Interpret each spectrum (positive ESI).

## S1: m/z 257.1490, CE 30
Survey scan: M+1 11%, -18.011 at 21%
m/z 94.0655, intensità 154 <C6H8N+ loss of C6H13NO4> / m/z 120.1020, intensità 999 <C5H14NO2+ loss of C7H7NO2> / m/z 233.9216, intensità 53
-> Tentative composition C12H21N2O4+. This ion alone may not settle the call. Estimated probability 0.85. Elutes at 102 s.

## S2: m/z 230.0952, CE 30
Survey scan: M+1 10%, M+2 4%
m/z 60.0815, intensità 342 <C3H10N+ protonated trimethylamine> / m/z 127.0324, intensità 999 <C5H7N2S+ loss of C4H9NO2> / m/z 186.1057, intensità 596 <C8H16N3S+ loss of CO2> / m/z 230.0953, intensità 139 <C9H16N3O2S+ precursor>
-> [M]+, C9H16N3O2S, O=C(O)C(Cc1c[nH]c(=S)[nH]1)[N+](C)(C)C, Ergothioneine [level 2]. (Organic acids and derivatives > Carboxylic acids and derivatives). Elutes at 103 s.

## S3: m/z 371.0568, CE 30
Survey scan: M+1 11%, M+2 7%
m/z 74.0241, intensità 113 <C2H4NO2+> / m/z 120.0114, intensità 218 <C3H6NO2S+> / m/z 122.0270, intensità 245 <C3H8NO2S+> / m/z 129.9956, intensità 41 / m/z 148.0601, intensità 119 <C5H10NO4+> / m/z 151.9832, intensità 423 / m/z 204.0324, intensità 311 <C7H10NO4S+ loss of C4H9NO4S> / m/z 206.0478, intensità 68 <C7H12NO4S+ loss of C4H7NO4S> / m/z 222.0427, intensità 256 / m/z 241.0306, intensità 53 / m/z 250.0376, intensità 999 <C8H12NO6S+ loss of C3H7NO2S> / m/z 251.0408, intensità 49 / m/z 252.0531, intensità 371 <C8H14NO6S+ loss of C3H5NO2S> / m/z 371.0575, intensità 62 <C11H19N2O8S2+ precursor>
-> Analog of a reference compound (CC(NC(CSSCC(N)C(=O)O)C(=O)O)C(=O)O); mass difference +58.0055, +C2H2O2. 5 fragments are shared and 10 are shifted. Likely C11H18N2O8S2, observed as [M+H]+. The scaffold is a hypothesis. Elutes at 103 s.

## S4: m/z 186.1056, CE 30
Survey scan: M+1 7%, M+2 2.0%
m/z 60.0815, intensità 130 <C3H10N+ loss of C5H6N2S> / m/z 98.9843, intensità 15 / m/z 126.0549, intensità 24 / m/z 127.0323, intensità 304 <C5H7N2S+ loss of C3H9N> / m/z 138.0549, intensità 17 / m/z 144.0652, intensità 18 / m/z 181.9509, intensità 13 / m/z 186.1056, intensità 999 <C8H16N3S+ precursor>
-> Ion formula C8H16N3S+; adduct and structure open. Possibly formed in the source. Estimated probability 0.98. Elutes at 103 s.

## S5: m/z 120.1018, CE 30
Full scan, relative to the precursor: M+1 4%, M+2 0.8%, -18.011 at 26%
m/z 56.0502, intensità 105 <C3H6N+ loss of C2H8O2> / m/z 74.0606, intensità 228 <C3H8NO+ loss of C2H6O> / m/z 102.0552, intensità 71 / m/z 102.0915, intensità 475 <C5H12NO+ loss of H2O> / m/z 120.1019, intensità 999 <C5H14NO2+ precursor>
-> Ion formula C5H14NO2+; adduct and structure open. Estimated probability 0.99. Elutes at 104 s.

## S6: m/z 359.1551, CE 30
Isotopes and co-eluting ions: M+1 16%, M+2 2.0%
m/z 86.0604, intensità 385 <C4H8NO+> / m/z 143.0813, intensità 999 <C6H11N2O2+> / m/z 144.0848, intensità 41 / m/z 171.0761, intensità 486 <C7H11N2O3+ loss of C7H12N2O4> / m/z 189.0868, intensità 310 <C7H13N2O4+ loss of C7H10N2O3> / m/z 302.1345, intensità 86 <C12H20N3O6+ loss of C2H3NO>
-> Likely formula C14H22N4O7 ([M+H]+, ion C14H23N4O7+). Class: Carboxylic acids and derivatives. Estimated probability 1.00. Elutes at 105 s.
Ranked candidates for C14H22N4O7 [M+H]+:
- 0.17 NCC(=O)N1CC(O)CC1C(=O)N1CC(O)CC1C(=O)NCC(=O)O (in silico)
- 0.83 not listed

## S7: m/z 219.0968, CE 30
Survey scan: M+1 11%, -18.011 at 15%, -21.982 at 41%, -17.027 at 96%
m/z 84.0449, intensità 107 <C4H6NO+ loss of C4H9NO4> / m/z 84.0811, intensità 156 <C5H10N+ loss of C3H5NO5> / m/z 90.0552, intensità 83 <C3H8NO2+ loss of C5H7NO3> / m/z 97.0286, intensità 91 <C5H5O2+ loss of C3H10N2O3> / m/z 102.0916, intensità 467 <C5H12NO+ loss of C3H3NO4> / m/z 112.0758, intensità 999 <C6H10NO+ loss of C2H5NO4> / m/z 114.0550, intensità 301 <C5H8NO2+ loss of C3H7NO3> / m/z 140.1182, intensità 139 / m/z 142.0499, intensità 180 <C6H8NO3+ loss of C2H7NO2> / m/z 148.0605, intensità 109 <C5H10NO4+ loss of C3H5NO> / m/z 156.0651, intensità 144 <C7H10NO3+ loss of CH5NO2> / m/z 172.9525, intensità 174 / m/z 190.9621, intensità 160 / m/z 202.0714, intensità 140 <C8H12NO5+ loss of NH3>
-> Likely formula C8H14N2O5 ([M+H]+, ion C8H15N2O5+). Class: Carboxylic acids and derivatives. Estimated probability 0.89. Elutes at 105 s.

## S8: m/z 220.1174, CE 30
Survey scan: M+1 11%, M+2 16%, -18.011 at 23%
m/z 60.0816, intensità 25 <C3H10N+ loss of C6H8O5> / m/z 84.0812, intensità 25 <C5H10N+ loss of C4H8O5> / m/z 90.0554, intensità 31 <C3H8NO2+ loss of C6H10O3> / m/z 97.0288, intensità 32 <C5H5O2+ loss of C4H13NO3> / m/z 102.0916, intensità 75 <C5H12NO+ loss of C4H6O4> / m/z 104.1072, intensità 123 <C5H14NO+ loss of C4H4O4> / m/z 112.0758, intensità 62 <C6H10NO+ loss of C3H8O4> / m/z 114.0551, intensità 56 <C5H8NO2+ loss of C4H10O3> / m/z 142.0496, intensità 54 <C6H8NO3+ loss of C3H10O2> / m/z 144.1017, intensità 24 <C7H14NO2+ loss of C2H4O3> / m/z 162.0760, intensità 31 <C6H12NO4+ loss of C3H6O> / m/z 202.0715, intensità 34 / m/z 203.1026, intensità 105 / m/z 220.1177, intensità 999 <C9H18NO5+ precursor>
-> Ion formula C9H18NO5+; adduct and structure open. Estimated probability 0.99. Elutes at 106 s.

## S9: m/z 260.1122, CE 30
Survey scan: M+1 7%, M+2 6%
m/z 70.0669, intensità 120 / m/z 97.0300, intensità 68 / m/z 98.9858, intensità 105 / m/z 114.0551, intensità 97 <C5H8NO2+ loss of C6H10O4> / m/z 116.0707, intensità 345 <C5H10NO2+ loss of C6H8O4> / m/z 127.0403, intensità 81 / m/z 127.0514, intensità 97 / m/z 128.0706, intensità 599 <C6H10NO2+ loss of C5H8O4> / m/z 196.0965, intensità 58 <C10H14NO3+ loss of CH2O2 + H2O> / m/z 214.1070, intensità 282 <C10H16NO4+ loss of CH2O2> / m/z 232.1176, intensità 337 <C10H18NO5+ loss of CO> / m/z 242.1019, intensità 999 <C11H16NO5+ loss of H2O> / m/z 243.1050, intensità 63 / m/z 260.1122, intensità 914 <C11H18NO6+ precursor>
-> Ion formula C11H18NO6+; adduct and structure open. Class: Carboxylic acids and derivatives. Estimated probability 1.00. Elutes at 106 s.
Ranked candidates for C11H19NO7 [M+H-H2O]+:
- 0.34 O=C(CN1CCCC1C(=O)O)C(O)C(O)C(O)CO
- 0.08 N-(1-Deoxy-1-fructosyl)proline, O=C(O)C1CCCN1CC1(O)OC(CO)C(O)C1O
- 0.58 not listed

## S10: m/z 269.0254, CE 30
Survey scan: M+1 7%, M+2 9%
m/z 74.0064, intensità 441 <C2H4NS+ loss of C5H9NO5S> / m/z 117.9958, intensità 49 <C3H4NO2S+ loss of C4H9NO3S> / m/z 120.0114, intensità 522 <C3H6NO2S+ loss of C4H7NO3S> / m/z 122.0271, intensità 65 <C3H8NO2S+ loss of C4H5NO3S> / m/z 148.0061, intensità 999 <C4H6NO3S+ loss of C3H7NO2S> / m/z 151.9833, intensità 81 <C3H6NO2S2+ loss of C4H7NO3> / m/z 153.9989, intensità 46 <C3H8NO2S2+ loss of C4H5NO3> / m/z 161.9676, intensità 53 <C4H4NO2S2+ loss of C3H9NO3> / m/z 177.9989, intensità 158 <C5H8NO2S2+ loss of C2H5NO3> / m/z 179.9782, intensità 86 <C4H6NO3S2+ loss of C3H7NO2> / m/z 223.0202, intensità 123 <C6H11N2O3S2+ loss of CH2O2> / m/z 269.0256, intensità 42 <C7H13N2O5S2+ precursor>
-> Ion formula C7H13N2O5S2+; adduct and structure open. Class: Carboxylic acids and derivatives. Estimated probability 1.00. Elutes at 108 s.

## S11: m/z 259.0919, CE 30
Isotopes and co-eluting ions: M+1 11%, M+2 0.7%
m/z 81.0452, intensità 75 <C4H5N2+ loss of C6H10O6> / m/z 127.0501, intensità 999 <C5H7N2O2+ loss of C5H8O4> / m/z 242.1019, intensità 48
-> Ion formula C10H15N2O6+; adduct and structure open. Estimated probability 1.00. Elutes at 108 s.

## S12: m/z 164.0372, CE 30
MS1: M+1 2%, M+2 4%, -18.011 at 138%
m/z 60.0451, intensità 73 / m/z 74.0064, intensità 51 / m/z 100.0218, intensità 999 <C4H6NS+ loss of CH2O2 + H2O> / m/z 118.0322, intensità 84 <C4H8NOS+ loss of CH2O2> / m/z 146.0269, intensità 342 <C5H8NO2S+ loss of H2O> / m/z 164.0343, intensità 63
-> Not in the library, but it fragments like 3-hydroxypropionyl glycine (O=C(O)CNC(=O)CCO) offset by +15.9772 = +S -O. 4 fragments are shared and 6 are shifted. Formula C5H9NO3S, [M+H]+. The formula is firmer than the structure. Elutes at 108 s.

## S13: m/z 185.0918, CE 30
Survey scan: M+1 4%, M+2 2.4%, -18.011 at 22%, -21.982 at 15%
m/z 68.0501, intensità 169 <C4H6N+ loss of C4H7NO3> / m/z 85.0287, intensità 33 <C4H5O2+ loss of C4H8N2O> / m/z 86.0968, intensità 37 <C5H12N+ loss of C3HNO3> / m/z 110.0839, intensità 27 / m/z 117.9799, intensità 24 / m/z 124.9999, intensità 22 / m/z 125.0709, intensità 138 <C6H9N2O+ loss of C2H4O2> / m/z 126.0550, intensità 31 <C6H8NO2+ loss of C2H5NO> / m/z 140.0704, intensità 35 <C7H10NO2+ loss of CH3NO> / m/z 141.1021, intensità 27 <C7H13N2O+ loss of CO2> / m/z 142.0248, intensità 33 / m/z 149.0708, intensità 30 <C8H9N2O+ loss of 2 H2O> / m/z 167.0811, intensità 32 <C8H11N2O2+ loss of H2O> / m/z 185.0919, intensità 999 <C8H13N2O3+ precursor>
-> Ion formula C8H13N2O3+; adduct and structure open. Estimated probability 0.99. Elutes at 108 s.

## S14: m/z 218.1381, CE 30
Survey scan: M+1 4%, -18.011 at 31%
m/z 60.0815, intensità 27 <C3H10N+ loss of C7H10O4> / m/z 70.0657, intensità 42 <C4H8N+ loss of C6H12O4> / m/z 72.0813, intensità 101 <C4H10N+ loss of C6H10O4> / m/z 84.0813, intensità 31 <C5H10N+ loss of C5H10O4> / m/z 86.0968, intensità 138 <C5H12N+ loss of C5H8O4> / m/z 87.1047, intensità 51 / m/z 88.1124, intensità 107 <C5H14N+ loss of C5H6O4> / m/z 90.0553, intensità 53 <C3H8NO2+ loss of C7H12O2> / m/z 102.0917, intensità 29 <C5H12NO+ loss of C5H8O3> / m/z 112.0758, intensità 29 <C6H10NO+ loss of C4H10O3> / m/z 113.0234, intensità 49 <C5H5O3+ loss of C5H15NO> / m/z 129.1021, intensità 33 / m/z 202.0709, intensità 29 / m/z 218.1385, intensità 999 <C10H20NO4+ precursor>
-> Ion formula C10H20NO4+; adduct and structure open. Class: Carboxylic acids and derivatives. Estimated probability 0.99. Elutes at 108 s.

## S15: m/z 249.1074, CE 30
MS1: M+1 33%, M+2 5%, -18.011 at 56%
m/z 56.0502, intensità 51 <C3H6N+ loss of C6H11NO6> / m/z 72.0450, intensità 43 / m/z 74.0606, intensità 435 <C3H8NO+ loss of C6H9NO5> / m/z 84.0448, intensità 280 <C4H6NO+ loss of C5H11NO5> / m/z 102.0552, intensità 388 <C4H8NO2+ loss of C5H9NO4> / m/z 120.0656, intensità 999 <C4H10NO3+ loss of C5H7NO3> / m/z 130.0499, intensità 207 <C5H8NO3+ loss of C4H9NO3> / m/z 185.0919, intensità 64 <C8H13N2O3+ loss of CH2O2 + H2O> / m/z 186.0761, intensità 142 / m/z 212.0914, intensità 50 / m/z 230.1019, intensità 49 / m/z 231.0971, intensità 292 <C9H15N2O5+ loss of H2O> / m/z 232.0812, intensità 96
-> C9H16N2O6, [M+H]+: Glu-Thr or an isomer (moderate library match). CC(O)C(NC(=O)C(N)CCC(=O)O)C(=O)O. (Carboxylic acids and derivatives). Elutes at 108 s.

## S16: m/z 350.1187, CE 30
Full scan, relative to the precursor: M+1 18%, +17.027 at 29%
m/z 60.0815, intensità 369 <C3H10N+> / m/z 84.0449, intensità 169 <C4H6NO+> / m/z 102.0552, intensità 326 <C4H8NO2+> / m/z 102.0914, intensità 296 <C5H12NO+> / m/z 128.0707, intensità 410 <C6H10NO2+> / m/z 129.0659, intensità 335 <C5H9N2O2+> / m/z 130.0501, intensità 776 <C5H8NO3+> / m/z 148.0603, intensità 999 <C5H10NO4+> / m/z 157.0608, intensità 467 <C6H9N2O3+ loss of C6H11NO6> / m/z 175.0712, intensità 648 <C6H11N2O4+ loss of C6H9NO5> / m/z 203.0659, intensità 326 <C7H11N2O5+ loss of C5H9NO4> / m/z 235.0916, intensità 156 / m/z 259.0929, intensità 377 <C10H15N2O6+ loss of C2H5NO3> / m/z 267.1338, intensità 717
-> Likely formula C12H19N3O9 ([M+H]+, ion C12H20N3O9+). Estimated probability 0.96. Elutes at 109 s.

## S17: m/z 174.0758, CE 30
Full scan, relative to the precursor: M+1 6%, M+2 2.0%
m/z 70.0657, intensità 80 <C4H8N+ loss of C3H4O4> / m/z 114.0551, intensità 999 <C5H8NO2+ loss of C2H4O2> / m/z 128.0706, intensità 303 <C6H10NO2+ loss of CH2O2> / m/z 174.0759, intensità 430 <C7H12NO4+ precursor>
-> Likely formula C7H11NO4 ([M+H]+, ion C7H12NO4+). Estimated probability 0.93. Elutes at 109 s.

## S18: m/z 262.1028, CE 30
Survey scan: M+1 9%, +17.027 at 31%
m/z 70.0293, intensità 412 <C3H4NO+ loss of C6H12N2O5> / m/z 84.0812, intensità 445 <C5H10N+ loss of C4H6N2O6> / m/z 90.0553, intensità 626 <C3H8NO2+ loss of C6H8N2O4> / m/z 100.0396, intensità 148 <C4H6NO2+ loss of C5H10N2O4> / m/z 101.0711, intensità 132 <C4H9N2O+ loss of C5H7NO5> / m/z 102.0915, intensità 163 <C5H12NO+ loss of C4H4N2O5> / m/z 114.0549, intensità 126 <C5H8NO2+ loss of C4H8N2O4> / m/z 120.1020, intensità 132 <C5H14NO2+ loss of C4H2N2O4> / m/z 127.0501, intensità 569 <C5H7N2O2+ loss of C4H9NO4> / m/z 145.0606, intensità 999 <C5H9N2O3+ loss of C4H7NO3> / m/z 147.0762, intensità 553 <C5H11N2O3+ loss of C4H5NO3> / m/z 173.0556, intensità 645 <C6H9N2O4+ loss of C3H7NO2> / m/z 198.0883, intensità 309 <C8H12N3O3+ loss of CH2O2 + H2O> / m/z 200.0915, intensità 564
-> Likely formula C9H15N3O6 ([M+H]+, ion C9H16N3O6+). Estimated probability 0.99. Elutes at 110 s.

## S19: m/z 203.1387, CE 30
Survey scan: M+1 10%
m/z 60.0815, intensità 350 <C3H10N+ loss of C6H9NO3> / m/z 98.0603, intensità 200 <C5H8NO+ loss of C4H11NO2> / m/z 100.0395, intensità 26 <C4H6NO2+ loss of C5H13NO> / m/z 116.0707, intensità 39 <C5H10NO2+ loss of C4H9NO> / m/z 144.0654, intensità 181 <C6H10NO3+ loss of C3H9N> / m/z 203.1388, intensità 999 <C9H19N2O3+ precursor>
-> Ion formula C9H19N2O3+; adduct and structure open. Class: Carboxylic acids and derivatives. Estimated probability 1.00. Elutes at 111 s.

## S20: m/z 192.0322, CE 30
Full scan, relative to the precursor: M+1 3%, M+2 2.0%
m/z 86.9903, intensità 68 <C3H3OS+ loss of C3H7NO3> / m/z 88.0397, intensità 251 <C3H6NO2+ loss of C3H4O2S> / m/z 100.0218, intensità 163 <C4H6NS+ loss of C2H4O4> / m/z 105.0007, intensità 92 <C3H5O2S+ loss of C3H5NO2> / m/z 146.0269, intensità 999 <C5H8NO2S+ loss of CH2O2> / m/z 146.9611, intensità 74 / m/z 175.0057, intensità 42 / m/z 192.0323, intensità 104 <C6H10NO4S+ precursor>
-> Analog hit: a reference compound | O=C(O)CC(NCCS)C(=O)O | [M+H]+ | delta -2.0157 | -H2. 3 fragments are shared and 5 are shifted. Likely C6H9NO4S, observed as [M+H]+. Likely change: two fewer hydrogens (one more ring or double bond). The link is tentative. Elutes at 111 s.

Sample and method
Organism or sample type: Mus musculus
MS platform: Thermo Q Exactive Orbitrap
Method: positive mode
Time: day 21 after surgery
Treatment: unilateral ischemia-reperfusion (UIR)
Strain: C57BL/6
Material: kidney
This injection: surgery: UIR
Project: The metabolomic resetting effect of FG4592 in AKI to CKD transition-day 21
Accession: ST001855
